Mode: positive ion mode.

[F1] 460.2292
STRONG (> 30 %): m/z 442.2184 [C20H32N3O8+ loss of H2O]	313.1757 [C15H25N2O5+ loss of C5H9NO4]	460.2285 [C20H34N3O9+ (precursor)]	269.1495 [C13H21N2O4+ loss of C7H13NO5]	283.1290 [C13H19N2O5+ loss of C7H15NO4]	154.0863 [C8H12NO2+]	301.1395 [C13H21N2O6+ loss of C7H13NO3]
MEDIUM (10–30 %): m/z 295.1652 [C15H23N2O4+ loss of C5H11NO5]	396.2129 [C19H30N3O6+ loss of CH2O2 + H2O]	138.0550 [C7H8NO2+]	398.1925 [C18H28N3O7+ loss of C2H6O2]	249.1598 [C14H21N2O2+]	414.2238 [C19H32N3O7+ loss of CH2O2]	241.1546 [C12H21N2O3+]	136.0757 [C8H10NO+]	329.1352 [C14H21N2O7+ loss of C6H13NO2]	205.1335 [C12H17N2O+]	416.2025 [C18H30N3O8+ loss of C2H4O]	138.0913 [C8H12NO+]	424.2075 [C20H30N3O7+ loss of 2 H2O]	328.1501 [C14H22N3O6+ loss of C6H12O3]	130.0500 [C5H8NO3+]	257.1131 [C11H17N2O5+]
WEAK (≤ 10 %): m/z 86.0970 [C5H12N+]	82.0657 [C5H8N+]	251.1389 [C13H19N2O3+]	182.0812 [C9H12NO3+]	267.1704 [C14H23N2O3+ loss of C6H11NO6]
Result: C20H34N3O9+ fits the precursor and fragments; [M+H]+ of C20H33N3O9. Structure not assigned. RT 248 s.

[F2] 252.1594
STRONG (> 30 %): m/z 252.1591 [C14H22NO3+ (precursor)]	234.1489 [C14H20NO2+ loss of H2O]	206.1540 [C13H20NO+ loss of CH2O2]
WEAK (≤ 10 %): m/z 149.0836
Result: Ion C14H22NO3+, likely [M+H]+ of C14H21NO3; structure open. RT 251 s.
Structure candidates for C14H21NO3 [M+H]+, most likely first: CC(C)CC(NCCc1ccc(O)cc1)C(=O)O: 0.10; 8-(5-hydroxy-6-methyl-2-pyridinyl)octanoic acid, Cc1nc(CCCCCCCC(=O)O)ccc1O: 0.06; 2-[(2-hydroxy-2-phenylethyl)amino]-4-methylpentanoic acid, CC(C)CC(NCC(O)c1ccccc1)C(=O)O: 0.05; other: 0.79

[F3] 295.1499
STRONG (> 30 %): m/z 295.1518 [C11H23N2O7+ (precursor)]
WEAK (≤ 10 %): m/z 277.1405 [C11H21N2O6+ loss of H2O]	121.0651 [C8H9O+ loss of C3H14N2O6]	150.0913 [C9H12NO+ loss of C2H11NO6]	84.0814 [C5H10N+]	242.1465	249.1607	277.1868	120.0810 [C8H10N+ loss of C3H13NO7]	263.1759	152.1066 [C9H14NO+ loss of C2H9NO6]	136.0759 [C8H10NO+ loss of C3H13NO6]	164.0705 [C9H10NO2+ loss of C2H13NO5]	86.0971 [C5H12N+]	105.0704 [C8H9+ loss of C3H14N2O7]	206.1261	81.0705 [C6H9+]	116.0709 [C5H10NO2+ loss of C6H13NO5]	95.0860 [C7H11+]	150.0549 [C8H8NO2+ loss of C3H15NO5]	91.0548 [C7H7+]	259.1324	107.0860 [C8H11+ loss of C3H12N2O7]	107.0495 [C7H7O+ loss of C4H16N2O6]	93.0704 [C7H9+]	137.0457	278.1022	111.0445 [C6H7O2+ loss of C5H16N2O5]
Result: C11H23N2O7+ fits the precursor and fragments; [M+H]+ of C11H22N2O7. Structure not assigned. RT 254 s.

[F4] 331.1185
STRONG (> 30 %): m/z 149.0598 [C9H9O2+ loss of C9H10O4]
MEDIUM (10–30 %): m/z 123.0443 [C7H7O2+]	313.1068 [C18H17O5+ loss of H2O]	249.1460	295.0964 [C18H15O4+ loss of 2 H2O]	165.0547 [C9H9O3+ loss of C9H10O3]
WEAK (≤ 10 %): m/z 267.1562	161.0597 [C10H9O2+ loss of C8H10O4]	331.1194 [C18H19O6+ (precursor)]
Result: Ion C18H19O6+, likely [M+H]+ of C18H18O6; structure open. Class: Furanoid lignans. RT 254 s.
Structure candidates for C18H18O6 [M+H]+, most likely first: 3,4-bis[(3,4-dihydroxyphenyl)methyl]oxolan-2-one, O=C1OCC(Cc2ccc(O)c(O)c2)C1Cc1ccc(O)c(O)c1: 0.13; O=C1OCC(Cc2cc(O)cc(O)c2)C1Cc1cc(O)cc(O)c1 (in silico): 0.06; other: 0.81

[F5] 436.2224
STRONG (> 30 %): m/z 436.2235 [C25H30N3O4+ (precursor)]	348.1231 [C21H18NO4+ loss of C4H12N2]	419.1967 [C25H27N2O4+ loss of NH3]
MEDIUM (10–30 %): m/z 291.0652 [C18H11O4+ loss of C7H19N3]
WEAK (≤ 10 %): m/z 265.0861 [C17H13O3+ loss of C8H17N3O]	290.0813 [C18H12NO3+ loss of C7H18N2O]	320.1280 [C20H18NO3+ loss of C5H12N2O]	347.1393 [C21H19N2O3+ loss of C4H11NO]	418.2133 [C25H28N3O3+ loss of H2O]	145.0288 [C9H5O2+]	203.0941	263.0702 [C17H11O3+ loss of C8H19N3O]	116.0709 [C5H10NO2+]	146.0363	84.0814 [C5H10N+]	86.0970 [C5H12N+]	365.1503 [C21H21N2O4+ loss of C4H9N]	293.0802 [C18H13O4+ loss of C7H17N3]	362.1377 [C22H20NO4+ loss of C3H10N2]	202.0863
Result: Ion C25H30N3O4+, likely [M+H]+ of C25H29N3O4; structure open. RT 256 s.
Structure candidates for C25H29N3O4 [M+H]+, most likely first: Cadabicine, O=C1C=Cc2ccc(O)c(c2)Oc2ccc(cc2)C=CC(=O)NCCCNCCCCN1: 0.28; O=C1C=Cc2ccc(cc2)Oc2cc(ccc2O)C=CC(=O)NCCCNCCCCN1 (in silico): 0.08; other: 0.64

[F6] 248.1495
STRONG (> 30 %): m/z 167.1067 [C10H15O2+ loss of CH7NO3]	195.1017 [C11H15O3+ loss of 2 H2O + NH3]	213.1122 [C11H17O4+ loss of H2O + NH3]
WEAK (≤ 10 %): m/z 177.0911 [C11H13O2+ loss of H9NO3]	149.0962 [C10H13O+ loss of CH9NO4]	139.1117 [C9H15O+ loss of C2H7NO4]	121.1015 [C9H13+ loss of C2H9NO5]	95.0860 [C7H11+ loss of C4H11NO5]	131.0688
Result: Level 3: related to the [M+NH4]+ ion of 4-Oxododecanedioic acid, O=C(O)CCCCCCCC(=O)CCC(=O)O, with -CH2 (-14.0157 Da). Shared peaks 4, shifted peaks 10. Formula C11H18O5, [M+NH4]+. The formula is firmer than the structure. RT 260 s.

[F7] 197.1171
STRONG (> 30 %): m/z 133.1013 [C10H13+ loss of CH2O2 + H2O]	151.1118 [C10H15O+ loss of CH2O2]	109.1015 [C8H13+ loss of C3H4O3]	91.0548 [C7H7+ loss of C4H10O3]
MEDIUM (10–30 %): m/z 105.0703 [C8H9+ loss of C3H8O3]	107.0859 [C8H11+ loss of C3H6O3]	161.0961 [C11H13O+ loss of 2 H2O]	179.1066 [C11H15O2+ loss of H2O]	153.1329	81.0705 [C6H9+ loss of C5H8O3]	145.0516	93.0704 [C7H9+ loss of C4H8O3]
WEAK (≤ 10 %): m/z 136.0463	197.1169 [C11H17O3+ (precursor)]	123.1170 [C9H15+ loss of C2H2O3]	119.0858 [C9H11+ loss of C2H6O3]	143.0856 [C11H11+ loss of 3 H2O]	79.0549 [C6H7+ loss of C5H10O3]	154.0569	83.0497 [C5H7O+ loss of C6H10O2]	95.0496 [C6H7O+ loss of C5H10O2]	137.0962 [C9H13O+ loss of C2H4O2]	83.0862 [C6H11+ loss of C5H6O3]	85.0654 [C5H9O+ loss of C6H8O2]	109.0650	113.0599	117.0702
Result: Composition C11H17O3+; not identified further. RT 270 s.
Structure candidates for C11H16O3 [M+H]+, most likely first: Loliolide, CC1(C)CC(O)CC2(C)OC(=O)C=C12: 0.27; 1-oxacyclododec-9-ene-2,12-dione, O=C1CC=CCCCCCCC(=O)O1: 0.04; other: 0.69

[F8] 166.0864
STRONG (> 30 %): m/z 87.0446 [C4H7O2+ loss of C5H5N]	80.0500 [C5H6N+ loss of C4H6O2]	166.0862 [C9H12NO2+ (precursor)]	136.0757 [C8H10NO+ loss of CH2O]
MEDIUM (10–30 %): m/z 120.0810 [C8H10N+ loss of CH2O2]
Result: Composition C9H12NO2+; not identified further. RT 271 s.

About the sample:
MS platform: Q Exactive
Study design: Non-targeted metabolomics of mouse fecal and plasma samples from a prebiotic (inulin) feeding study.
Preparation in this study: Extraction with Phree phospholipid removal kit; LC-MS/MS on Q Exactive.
Run type: pooled QC
Project: Plasma and Fecal Samples
